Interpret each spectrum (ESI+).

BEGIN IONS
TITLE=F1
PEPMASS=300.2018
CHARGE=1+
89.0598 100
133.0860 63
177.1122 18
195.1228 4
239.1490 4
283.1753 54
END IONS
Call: Hexaethylene glycol, OCCOCCOCCOCCOCCOCCO; C12H26O7, [M+NH4]+. No standard was run. Class: Organooxygen compounds. Retention time: 178 s.
Structure candidates for C12H26O7 [M+NH4]+, most likely first: 95% Hexaethylene glycol, OCCOCCOCCOCCOCCOCCO | 5% none of these

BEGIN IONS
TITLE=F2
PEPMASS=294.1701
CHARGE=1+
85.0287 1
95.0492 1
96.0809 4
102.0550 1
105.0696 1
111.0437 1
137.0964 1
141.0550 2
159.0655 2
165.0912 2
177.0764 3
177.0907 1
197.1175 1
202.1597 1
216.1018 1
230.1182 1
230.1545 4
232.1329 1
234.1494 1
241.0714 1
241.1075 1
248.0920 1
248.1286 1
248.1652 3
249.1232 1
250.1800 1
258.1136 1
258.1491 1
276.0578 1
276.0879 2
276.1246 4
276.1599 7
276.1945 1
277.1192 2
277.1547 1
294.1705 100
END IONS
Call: The ion is C16H24NO4+. Retention time: 166 s.

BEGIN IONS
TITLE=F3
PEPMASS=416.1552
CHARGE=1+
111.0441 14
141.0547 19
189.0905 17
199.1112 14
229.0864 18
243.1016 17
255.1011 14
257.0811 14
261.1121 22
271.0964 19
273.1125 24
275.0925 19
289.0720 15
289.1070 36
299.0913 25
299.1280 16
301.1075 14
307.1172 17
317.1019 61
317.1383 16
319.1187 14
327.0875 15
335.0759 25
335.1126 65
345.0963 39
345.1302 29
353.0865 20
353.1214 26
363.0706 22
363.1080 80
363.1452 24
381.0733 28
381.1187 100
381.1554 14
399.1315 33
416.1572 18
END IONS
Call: Likely formula C18H22O10 ([M+NH4]+, ion C18H26NO10+). Retention time: 171 s.

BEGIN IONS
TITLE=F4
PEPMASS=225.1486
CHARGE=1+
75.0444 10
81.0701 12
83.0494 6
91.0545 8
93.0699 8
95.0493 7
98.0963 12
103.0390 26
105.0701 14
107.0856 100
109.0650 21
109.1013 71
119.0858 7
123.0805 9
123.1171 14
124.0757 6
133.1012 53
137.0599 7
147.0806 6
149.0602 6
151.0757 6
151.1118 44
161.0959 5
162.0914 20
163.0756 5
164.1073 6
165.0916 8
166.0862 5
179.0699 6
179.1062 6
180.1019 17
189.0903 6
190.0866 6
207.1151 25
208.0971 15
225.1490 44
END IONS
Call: Assigned ions: 109.1013 C8H13+, 107.0856 C8H11+. The ion is C13H21O3+. Retention time: 172 s.
Structure candidates for C13H20O3 [M+H]+, most likely first: 23% Methyl jasmonate, CCC=CCC1C(=O)CCC1CC(=O)OC | 3% CCC(=O)OC1CC2CC(=O)C1(C)C2(C)C | 74% none of these

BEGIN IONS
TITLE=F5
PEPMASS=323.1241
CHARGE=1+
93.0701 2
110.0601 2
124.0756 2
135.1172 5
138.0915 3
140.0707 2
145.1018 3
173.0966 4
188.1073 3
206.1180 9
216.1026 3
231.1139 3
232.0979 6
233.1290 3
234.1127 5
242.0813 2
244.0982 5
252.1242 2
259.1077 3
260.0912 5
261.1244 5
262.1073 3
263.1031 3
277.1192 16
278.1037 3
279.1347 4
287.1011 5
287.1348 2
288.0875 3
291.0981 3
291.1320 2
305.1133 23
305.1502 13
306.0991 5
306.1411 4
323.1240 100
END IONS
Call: The ion is C15H19N2O6+. Retention time: 176 s.

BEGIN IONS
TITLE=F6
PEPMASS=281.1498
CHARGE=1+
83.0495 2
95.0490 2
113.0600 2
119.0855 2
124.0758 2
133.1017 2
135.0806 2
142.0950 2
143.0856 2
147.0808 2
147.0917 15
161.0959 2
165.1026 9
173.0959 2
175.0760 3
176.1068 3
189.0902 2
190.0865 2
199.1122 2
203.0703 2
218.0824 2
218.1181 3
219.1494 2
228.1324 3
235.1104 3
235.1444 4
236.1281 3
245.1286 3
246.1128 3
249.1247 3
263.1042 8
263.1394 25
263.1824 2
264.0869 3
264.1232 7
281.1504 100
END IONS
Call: The ion is C14H21N2O4+. Retention time: 176 s.

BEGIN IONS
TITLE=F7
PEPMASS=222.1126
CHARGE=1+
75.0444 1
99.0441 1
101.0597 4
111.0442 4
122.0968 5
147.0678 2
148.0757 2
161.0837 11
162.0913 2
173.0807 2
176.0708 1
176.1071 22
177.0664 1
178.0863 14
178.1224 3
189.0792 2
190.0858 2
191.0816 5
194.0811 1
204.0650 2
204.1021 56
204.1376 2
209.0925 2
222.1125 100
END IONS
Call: Likely formula C12H15NO3 ([M+H]+, ion C12H16NO3+). Retention time: 170 s.

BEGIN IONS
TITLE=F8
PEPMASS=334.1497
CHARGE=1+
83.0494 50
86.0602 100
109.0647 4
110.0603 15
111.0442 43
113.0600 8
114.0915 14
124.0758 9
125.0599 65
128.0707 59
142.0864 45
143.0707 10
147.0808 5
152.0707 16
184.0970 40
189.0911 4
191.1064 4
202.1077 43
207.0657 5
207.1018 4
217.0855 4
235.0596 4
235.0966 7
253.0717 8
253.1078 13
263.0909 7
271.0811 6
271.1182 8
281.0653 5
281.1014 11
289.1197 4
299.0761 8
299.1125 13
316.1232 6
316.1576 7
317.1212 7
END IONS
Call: Main product ions: 202.1077 C9H16NO4+, 184.0970 C9H14NO3+, 152.0707 C8H10NO2+, 125.0599 C7H9O2+, 111.0442 C6H7O2+, 83.0494 C5H7O+. The ion is C14H24NO8+. Retention time: 168 s.

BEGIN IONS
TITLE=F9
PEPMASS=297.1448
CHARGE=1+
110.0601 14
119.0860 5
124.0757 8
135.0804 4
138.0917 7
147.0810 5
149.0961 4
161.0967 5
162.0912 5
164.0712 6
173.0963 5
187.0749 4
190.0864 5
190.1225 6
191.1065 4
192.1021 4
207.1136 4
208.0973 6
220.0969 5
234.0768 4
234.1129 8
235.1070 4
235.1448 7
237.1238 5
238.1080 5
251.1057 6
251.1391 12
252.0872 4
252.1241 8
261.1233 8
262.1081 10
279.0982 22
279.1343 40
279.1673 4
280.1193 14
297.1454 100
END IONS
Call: Peaks explained: 279.1343 C14H19N2O4+, 262.1081 C14H16NO4+, 261.1233 C14H17N2O3+, 251.1391 C13H19N2O3+, 124.0757 C7H10NO+, 110.0601 C6H8NO+. The ion is C14H21N2O5+. Retention time: 162 s.

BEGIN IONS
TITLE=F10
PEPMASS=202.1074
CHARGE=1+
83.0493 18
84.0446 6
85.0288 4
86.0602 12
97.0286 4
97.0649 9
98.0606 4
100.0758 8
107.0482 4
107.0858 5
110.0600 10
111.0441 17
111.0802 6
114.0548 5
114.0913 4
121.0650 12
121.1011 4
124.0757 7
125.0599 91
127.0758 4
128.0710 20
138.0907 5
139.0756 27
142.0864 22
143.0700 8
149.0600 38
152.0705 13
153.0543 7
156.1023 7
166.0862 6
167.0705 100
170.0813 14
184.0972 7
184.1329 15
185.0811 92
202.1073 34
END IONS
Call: The ion is C9H16NO4+. Retention time: 167 s.

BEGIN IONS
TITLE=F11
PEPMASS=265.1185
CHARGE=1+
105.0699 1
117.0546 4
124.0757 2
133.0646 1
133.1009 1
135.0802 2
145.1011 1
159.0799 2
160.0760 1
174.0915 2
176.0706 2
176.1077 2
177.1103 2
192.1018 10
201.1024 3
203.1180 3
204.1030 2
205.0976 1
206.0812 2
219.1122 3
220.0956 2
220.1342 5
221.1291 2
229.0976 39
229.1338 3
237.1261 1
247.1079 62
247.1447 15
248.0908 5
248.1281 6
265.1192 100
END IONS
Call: The ion is C13H17N2O4+. Retention time: 174 s.

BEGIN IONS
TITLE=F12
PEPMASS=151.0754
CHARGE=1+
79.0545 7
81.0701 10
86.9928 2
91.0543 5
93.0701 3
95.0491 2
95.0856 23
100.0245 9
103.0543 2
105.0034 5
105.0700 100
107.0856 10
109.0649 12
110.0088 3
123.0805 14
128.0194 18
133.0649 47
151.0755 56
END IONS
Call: Main product ions: 133.0649 C9H9O+, 105.0700 C8H9+. The ion is C9H11O2+. Retention time: 179 s.

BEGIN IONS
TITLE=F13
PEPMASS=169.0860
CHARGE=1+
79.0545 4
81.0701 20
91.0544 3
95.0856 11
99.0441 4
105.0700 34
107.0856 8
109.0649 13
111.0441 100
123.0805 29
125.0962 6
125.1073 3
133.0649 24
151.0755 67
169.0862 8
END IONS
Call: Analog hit: Terrein | CC=CC1=CC(=O)C(O)C1O | [M+H]+ | delta +14.0157 | +CH2. So [M+H]+ of C9H12O3. The scaffold is a hypothesis. Retention time: 178 s.

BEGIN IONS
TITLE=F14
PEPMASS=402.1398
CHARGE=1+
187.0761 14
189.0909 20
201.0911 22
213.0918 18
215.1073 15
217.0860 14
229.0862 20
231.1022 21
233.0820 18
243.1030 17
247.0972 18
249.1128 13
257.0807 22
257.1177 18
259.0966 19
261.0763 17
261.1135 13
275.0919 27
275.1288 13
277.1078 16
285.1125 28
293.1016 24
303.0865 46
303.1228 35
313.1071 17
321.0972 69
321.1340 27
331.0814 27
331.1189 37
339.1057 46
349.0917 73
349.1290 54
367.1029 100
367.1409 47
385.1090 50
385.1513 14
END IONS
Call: Likely formula C17H20O10 ([M+NH4]+, ion C17H24NO10+). Retention time: 172 s.

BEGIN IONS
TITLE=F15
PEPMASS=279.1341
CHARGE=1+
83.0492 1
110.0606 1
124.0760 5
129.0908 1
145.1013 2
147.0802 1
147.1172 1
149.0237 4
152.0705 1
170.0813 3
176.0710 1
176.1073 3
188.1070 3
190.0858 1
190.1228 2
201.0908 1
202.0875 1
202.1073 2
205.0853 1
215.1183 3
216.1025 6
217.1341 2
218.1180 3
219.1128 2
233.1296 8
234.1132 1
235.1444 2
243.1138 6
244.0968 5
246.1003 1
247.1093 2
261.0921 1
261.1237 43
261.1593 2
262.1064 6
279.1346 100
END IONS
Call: The ion is C14H19N2O4+. Retention time: 170 s.

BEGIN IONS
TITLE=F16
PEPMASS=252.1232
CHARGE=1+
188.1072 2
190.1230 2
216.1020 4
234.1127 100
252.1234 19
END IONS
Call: Likely formula C13H17NO4 ([M+H]+, ion C13H18NO4+). Retention time: 173 s.

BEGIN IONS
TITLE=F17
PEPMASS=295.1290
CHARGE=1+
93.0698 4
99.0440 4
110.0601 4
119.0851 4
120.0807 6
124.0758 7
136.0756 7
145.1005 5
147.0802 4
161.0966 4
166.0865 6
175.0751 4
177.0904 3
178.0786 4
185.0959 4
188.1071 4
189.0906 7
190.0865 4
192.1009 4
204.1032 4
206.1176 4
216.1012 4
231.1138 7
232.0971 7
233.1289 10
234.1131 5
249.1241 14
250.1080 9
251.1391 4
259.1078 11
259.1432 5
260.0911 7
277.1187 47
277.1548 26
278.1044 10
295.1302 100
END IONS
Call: The ion is C14H19N2O5+. Retention time: 164 s.

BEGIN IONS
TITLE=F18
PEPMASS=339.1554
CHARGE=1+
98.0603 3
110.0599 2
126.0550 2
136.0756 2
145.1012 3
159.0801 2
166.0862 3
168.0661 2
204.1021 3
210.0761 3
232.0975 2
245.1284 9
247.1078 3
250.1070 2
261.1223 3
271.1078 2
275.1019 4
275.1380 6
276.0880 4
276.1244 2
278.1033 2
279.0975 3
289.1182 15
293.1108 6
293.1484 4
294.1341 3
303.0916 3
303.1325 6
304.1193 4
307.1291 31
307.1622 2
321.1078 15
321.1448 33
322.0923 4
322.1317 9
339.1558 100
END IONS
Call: The ion is C16H23N2O6+. Retention time: 162 s.
Structure candidates for C16H22N2O6 [M+H]+, most likely first: 13% Pyriferine b, C=C1CCC(OC)C(=O)C1=C(O)C1(C)NC(=O)CCC(N)C(=O)O1 | 87% none of these

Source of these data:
Source given for the study: environmental samples
Instrument: Q Exactive
Setting: coral reef
Material: reef water dissolved organic matter
Data set: Moorea2021 Diel PearlJam Recharge
Tags: Coral reefs, DOM
